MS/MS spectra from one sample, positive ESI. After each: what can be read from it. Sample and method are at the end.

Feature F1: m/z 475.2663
69.0699: 3.0, 81.0698: 4.6 C6H9+, 85.0647: 12.2 C5H9O+, 93.0698: 4.1 C7H9+, 95.0490: 3.8, 95.0855: 10.5 C7H11+, 99.0440: 3.7, 105.0697: 3.0, 107.0855: 9.1 C8H11+, 109.0646: 3.7, 109.1010: 3.7, 111.0806: 2.8, 113.0596: 10.7 C6H9O2+, 119.0853: 4.9 C9H11+, 121.0650: 4.1 C8H9O+, 121.1010: 4.8 C9H13+, 125.0959: 10.7 C8H13O+, 133.1012: 18.5 C10H13+, 135.1163: 4.0, 137.0956: 3.5, 144.0805: 10.8, 145.0840: 2.7, 145.1008: 4.8 C11H13+, 147.1164: 3.7, 161.0959: 38.7 C11H13O+, 179.1073: 2.9, 251.1420: 2.6, 269.1532: 4.7 C18H21O2+, 279.1366: 9.0, 281.1887: 4.3 C20H25O+, 283.1675: 8.5, 297.1480: 34.0 C19H21O3+, 315.1585: 100.0 C19H23O4+, 411.2523: 2.8, 457.2532: 17.5, 475.2663: 27.1 C27H39O7+ (precursor)
Result: The ion is C27H39O7+. Estimated probability 0.97. It comes off at 5.1 min.

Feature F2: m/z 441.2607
67.0543: 2.8, 83.0492: 4.3 C5H7O+, 85.0648: 3.3, 95.0491: 4.8 C6H7O+, 95.0856: 4.2 C7H11+, 107.0854: 3.6, 109.0647: 3.2, 111.0802: 2.8, 113.0596: 7.6 C6H9O2+, 121.1010: 2.8, 123.0805: 2.4, 131.0705: 5.0 C6H11O3+, 147.0807: 2.7, 173.0960: 2.8, 221.1321: 63.1 C17H17+, 223.1482: 3.3, 237.1264: 2.5, 239.1433: 7.6 C17H19O+, 245.1323: 12.0, 249.1634: 3.4, 251.1792: 5.7 C19H23+, 263.1427: 100.0 C19H19O+, 265.1587: 4.6 C19H21O+, 281.1530: 15.7 C19H21O2+, 291.1739: 4.2 C21H23O+, 293.1898: 9.2 C21H25O+, 333.2202: 2.7, 335.2005: 4.4 C23H27O2+, 363.2304: 3.8, 375.2305: 8.6 C26H31O2+ loss of CH6O3, 387.2305: 3.2, 393.2417: 17.6 C26H33O3+ loss of CH4O2, 405.2419: 11.5 C27H33O3+ loss of 2 H2O, 423.2520: 7.7 C27H35O4+ loss of H2O, 441.2668: 3.9 C27H37O5+ (precursor)
Result: The ion is C27H37O5+. Estimated probability 1.00. It comes off at 5.1 min.

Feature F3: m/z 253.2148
55.0547: 31.2 C4H7+, 57.0702: 30.1 C4H9+, 67.0543: 43.4 C5H7+, 69.0334: 34.1 C4H5O+, 69.0699: 100.0 C5H9+, 81.0699: 97.6 C6H9+, 83.0854: 91.8 C6H11+, 85.0646: 17.8 C5H9O+, 91.0542: 11.0 C7H7+, 93.0697: 25.7 C7H9+, 95.0855: 90.2 C7H11+, 97.0646: 20.6 C6H9O+, 97.1011: 88.3 C7H13+, 104.1069: 20.7, 105.0698: 17.0 C8H9+, 107.0853: 39.8 C8H11+, 109.1011: 55.7 C8H13+, 111.0804: 17.1 C7H11O+, 111.1167: 35.3 C8H15+, 119.0855: 27.1 C9H11+, 121.1010: 78.2 C9H13+, 123.1166: 28.9 C9H15+, 133.1010: 41.7 C10H13+, 135.1167: 89.5 C10H15+, 137.0958: 17.2 C9H13O+, 137.1322: 22.1 C10H17+, 139.1116: 19.8 C9H15O+, 147.1167: 46.3, 149.1328: 17.8 C11H17+, 151.1121: 18.1 C10H15O+, 153.1274: 17.5 C10H17O+, 161.1322: 39.8, 189.0548: 30.6, 217.1947: 55.9 C16H25+ loss of 2 H2O, 235.2053: 39.7 C16H27O+ loss of H2O, 253.2168: 20.3 C16H29O2+ (precursor)
Result: The ion is C16H29O2+. Class: Fatty Acyls. Estimated probability 1.00. It comes off at 5.1 min.

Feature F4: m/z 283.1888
67.0543: 16.2 C5H7+, 69.0700: 4.6 C5H9+, 81.0698: 34.7 C6H9+, 83.0855: 13.2 C6H11+, 93.0697: 9.5 C7H9+, 95.0854: 56.0 C7H11+, 97.1011: 12.1 C7H13+, 107.0854: 13.3 C8H11+, 109.1012: 39.6 C8H13+, 111.0806: 9.1 C7H11O+, 119.0855: 11.8 C9H11+, 121.1011: 20.0 C9H13+, 123.0804: 8.4 C8H11O+, 123.1168: 11.9 C9H15+, 125.0963: 10.4 C8H13O+, 131.0852: 7.8 C10H11+, 133.1010: 9.4 C10H13+, 135.0804: 8.6 C9H11O+, 135.1167: 17.1 C10H15+, 137.0961: 13.4 C9H13O+, 139.0752: 100.0 C8H11O2+, 145.1010: 10.3 C11H13+, 149.0955: 6.7 C10H13O+, 153.0909: 54.0 C9H13O2+, 159.1167: 4.9, 163.1114: 7.2 C11H15O+, 173.1322: 4.5 C13H17+, 191.1790: 14.6 C14H23+ loss of C2H4O4, 201.1636: 42.5 C15H21+ loss of CH6O4, 211.1479: 5.6 C16H19+ loss of H8O4, 219.1738: 26.1 C15H23O+ loss of CH2O2 + H2O, 229.1590: 12.6 C16H21O+ loss of 3 H2O, 237.1845: 28.5 C15H25O2+ loss of CH2O2, 247.1689: 34.2 C16H23O2+ loss of 2 H2O, 265.1794: 30.9 C16H25O3+ loss of H2O, 283.1902: 41.5 C16H27O4+ (precursor)
Result: The ion is C16H27O4+. Estimated probability 0.99. It comes off at 5.2 min.

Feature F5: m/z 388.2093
76.0393: 12.6 C2H6NO2+, 81.0698: 9.2 C6H9+, 83.0854: 4.2 C6H11+, 95.0857: 10.8 C7H11+, 107.0491: 60.5 C7H7O+, 107.0855: 8.4 C8H11+, 109.1011: 7.8 C8H13+, 110.0603: 16.9 C6H8NO+, 119.0857: 7.5 C9H11+, 121.1013: 10.6 C9H13+, 133.0648: 40.2 C9H9O+, 135.0803: 7.1 C9H11O+, 135.1170: 10.7 C10H15+, 139.1114: 6.7 C9H15O+, 147.0802: 39.7 C10H11O+, 151.0756: 7.5 C9H11O2+, 153.1279: 8.0 C10H17O+, 156.0653: 17.0 C7H10NO3+, 159.0808: 4.3 C11H11O+, 163.1119: 4.2 C11H15O+, 166.0859: 17.5 C9H12NO2+, 175.1483: 7.9 C13H19+, 203.0695: 9.3 C12H11O3+, 215.1431: 9.3 C15H19O+, 233.1531: 25.8 C15H21O2+, 241.1581: 33.4 C17H21O+, 241.1951: 7.5 C18H25+, 259.2055: 11.5 C18H27O+, 277.2169: 16.0, 297.1844: 4.1 C20H25O2+ loss of C2H5NO3, 324.1944: 11.1 C21H26NO2+ loss of CH2O2 + H2O, 325.1792: 100.0 C21H25O3+ loss of CH5NO2, 342.2060: 68.4 C21H28NO3+ loss of CH2O2, 370.2003: 18.3 C22H28NO4+ loss of H2O, 371.1850: 34.7 C22H27O5+ loss of NH3, 388.2112: 20.5 C22H30NO5+ (precursor)
Result: The ion is C22H30NO5+. Estimated probability 0.97. It comes off at 5.2 min.

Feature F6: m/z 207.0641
84.9596: 18.5, 91.0541: 4.5 C7H7+, 93.0698: 1.5 C7H9+, 95.0857: 1.9, 102.9702: 1.8, 105.0700: 1.7 C8H9+, 115.9639: 21.4, 119.0491: 17.6 C8H7O+ loss of C3H4O3, 119.0855: 1.6 C9H11+ loss of C2O4, 121.0648: 3.9 C8H9O+ loss of C3H2O3, 123.0438: 1.7 C7H7O2+ loss of C4H4O2, 123.9549: 12.5, 124.9560: 5.0, 125.9533: 2.1, 125.9857: 6.8, 133.9745: 5.1, 136.0517: 5.0 C8H8O2+•, 141.9649: 1.5, 143.9967: 7.5, 147.0439: 23.5 C9H7O2+ loss of C2H4O2, 147.1172: 4.8, 149.0594: 3.6 C9H9O2+ loss of C2H2O2, 149.0965: 1.4, 151.0753: 15.2 C9H11O2+ loss of C2O2, 156.9904: 1.7, 161.0599: 1.4, 161.1325: 3.9, 164.0466: 20.0 C9H8O3+•, 165.1274: 1.5, 177.0545: 1.8 C10H9O3+ loss of CH2O, 179.0702: 34.5 C10H11O3+ loss of CO, 184.0018: 1.6, 189.0904: 1.4, 189.1270: 4.2, 192.0415: 9.9 C10H8O4+•, 207.0649: 100.0 C11H11O4+ (precursor)
Result: The ion is C11H11O4+. Estimated probability 1.00. It comes off at 5.2 min.

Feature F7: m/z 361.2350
81.0700: 26.8 C6H9+, 93.0699: 25.4 C7H9+, 95.0855: 38.7 C7H11+, 105.0698: 11.3 C8H9+, 107.0855: 39.7 C8H11+, 109.1012: 10.4 C8H13+, 119.0851: 14.4 C9H11+, 121.1011: 26.4 C9H13+, 125.0959: 11.6 C8H13O+, 133.1012: 23.7 C10H13+, 135.0810: 11.5 C9H11O+, 145.1010: 25.9 C11H13+, 147.1163: 27.1 C11H15+, 157.1009: 27.7 C12H13+, 159.1167: 59.4 C12H15+, 167.0703: 44.8 C9H11O3+, 169.1012: 12.6 C13H13+, 173.1325: 14.3 C13H17+, 185.1327: 11.3 C14H17+, 187.1473: 9.6 C14H19+, 191.1063: 9.4 C12H15O2+, 197.1324: 9.7 C15H17+, 201.1268: 10.8 C14H17O+, 207.1375: 15.0 C13H19O2+, 219.1373: 30.2 C14H19O2+, 221.1534: 13.3 C14H21O2+, 229.1581: 9.1 C16H21O+, 247.1689: 10.7 C16H23O2+, 265.1960: 23.3 C20H25+ loss of C2H8O4, 283.2043: 21.5 C20H27O+ loss of C2H6O3, 297.2198: 11.5 C21H29O+ loss of CH2O2 + H2O, 301.2154: 100.0 C20H29O2+ loss of C2H4O2, 307.2037: 54.7, 325.2155: 80.9 C22H29O2+ loss of 2 H2O, 343.2255: 27.3 C22H31O3+ loss of H2O, 361.2345: 43.5 C22H33O4+ (precursor)
Result: The ion is C22H33O4+. Estimated probability 0.99. It comes off at 5.2 min.

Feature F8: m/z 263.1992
67.0544: 3.7 C5H7+, 79.0543: 4.2 C6H7+, 81.0698: 20.5 C6H9+, 83.0854: 3.8 C6H11+, 93.0701: 17.5 C7H9+, 95.0856: 20.7 C7H11+, 105.0696: 10.0 C8H9+, 107.0854: 16.7 C8H11+, 109.1014: 9.5 C8H13+, 113.0706: 3.4, 121.1012: 29.2 C9H13+, 123.1166: 8.5 C9H15+, 133.1010: 10.9 C10H13+, 135.1168: 14.4 C10H15+, 137.0962: 5.0 C9H13O+, 145.1012: 12.3 C11H13+, 147.1168: 18.3 C11H15+, 149.0962: 38.7 C10H13O+, 149.1323: 8.5 C11H17+, 151.1122: 17.8 C10H15O+, 159.1166: 4.2 C12H15+, 161.1322: 5.2 C12H17+, 163.1129: 3.4, 165.1275: 8.2 C11H17O+ loss of C6H10O, 171.1169: 3.9, 179.0156: 45.0, 189.1266: 4.0 C13H17O+ loss of C4H10O, 189.1638: 3.1, 203.1434: 3.2, 203.1796: 4.8 C15H23+ loss of C2H4O2, 214.2167: 3.4, 217.1948: 15.0 C16H25+ loss of CH2O2, 223.0046: 3.3, 227.1788: 18.0 C17H23+ loss of 2 H2O, 245.1899: 87.4 C17H25O+ loss of H2O, 263.2003: 100.0 C17H27O2+ (precursor)
Result: The ion is C17H27O2+. Estimated probability 1.00. It comes off at 5.2 min.

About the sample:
Organism or sample type: Capra hircus
MS platform: Q Exactive
Preparation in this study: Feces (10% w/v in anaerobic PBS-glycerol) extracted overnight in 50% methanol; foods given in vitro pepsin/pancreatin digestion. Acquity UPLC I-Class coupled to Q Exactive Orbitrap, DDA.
Material: feces
Method: LC-MS/MS, Q Exactive, DDA
Extract: 50% methanol
Study: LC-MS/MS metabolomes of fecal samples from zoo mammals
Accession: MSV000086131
